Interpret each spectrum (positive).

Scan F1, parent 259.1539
{(55.055, 19%)[C4H7+]  (83.086, 21%)[C6H11+]  (97.101, 74%)[C7H13+]  (107.086, 30%)[C8H11+]  (125.096, 100%)[C8H13O+]  (135.081, 24%)[C9H11O+]  (189.112, 41%)[C9H17O4+]  (203.128, 46%)[C10H19O4+]  (212.201, 27%)  (259.153, 41%)[C13H23O5+ precursor]}
What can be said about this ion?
Ion formula C13H23O5+; adduct and structure open. Estimated probability 1.00. RT = 161 s

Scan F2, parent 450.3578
{(81.070, 6%)[C6H9+]  (95.086, 5%)[C7H11+]  (107.085, 6%)[C8H11+]  (109.101, 6%)[C8H13+]  (125.096, 5%)[C8H13O+]  (157.101, 5%)[C12H13+]  (193.122, 6%)[C12H17O2+]  (227.127, 5%)[C12H19O4+]  (432.348, 27%)[C27H46NO3+]  (450.358, 100%)[C27H48NO4+ precursor]}
What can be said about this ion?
Ion formula C27H48NO4+; adduct and structure open. Estimated probability 1.00. RT = 165 s

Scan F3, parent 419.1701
{(167.070, 59%)[C9H11O3+]  (173.060, 19%)[C11H9O2+]  (205.086, 30%)[C12H13O3+]  (217.086, 27%)[C13H13O3+]  (247.097, 14%)[C14H15O4+]  (315.086, 47%)[C17H15O6+]  (330.110, 100%)[C18H18O6+•]  (331.114, 12%)  (351.123, 10%)[C21H19O5+]  (383.149, 15%)}
What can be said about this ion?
[M+H]+ of C22H26O8. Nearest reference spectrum syringaresinol, COc1cc(C2OCC3C(c4cc(OC)c(O)c(OC)c4)OCC23)cc(OC)c1O; the fit is partial, so an isomer is as likely. RT = 163 s

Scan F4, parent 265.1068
{(87.044, 5%)[C4H7O2+]  (117.070, 14%)[C9H9+]  (145.065, 46%)[C10H9O+]  (173.060, 100%)[C11H9O2+]  (174.063, 6%)  (190.063, 24%)[C11H10O3+•]  (203.070, 14%)[C12H11O3+]  (205.086, 68%)[C12H13O3+]  (217.086, 49%)[C13H13O3+]  (235.096, 5%)[C13H15O4+]}
Which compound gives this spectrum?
Ion formula C14H17O5+; adduct and structure open. Estimated probability 1.00. RT = 164 s

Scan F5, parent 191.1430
{(71.049, 26%)[C4H7O+]  (107.086, 28%)[C8H11+]  (109.065, 85%)[C7H9O+]  (109.101, 77%)[C8H13+]  (121.101, 30%)[C9H13+]  (131.086, 41%)[C10H11+]  (133.101, 48%)[C10H13+]  (135.080, 84%)[C9H11O+]  (173.133, 54%)[C13H17+]  (191.143, 100%)[C13H19O+ precursor]}
What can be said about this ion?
Ion formula C13H19O+; adduct and structure open. Estimated probability 1.00. RT = 165 s

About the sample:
Source given for the study: environmental samples
Acquired on: Q Exactive
Preparation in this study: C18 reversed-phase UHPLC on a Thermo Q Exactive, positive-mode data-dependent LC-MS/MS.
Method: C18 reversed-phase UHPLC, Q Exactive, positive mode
Project: EMP 500 Metabolomics
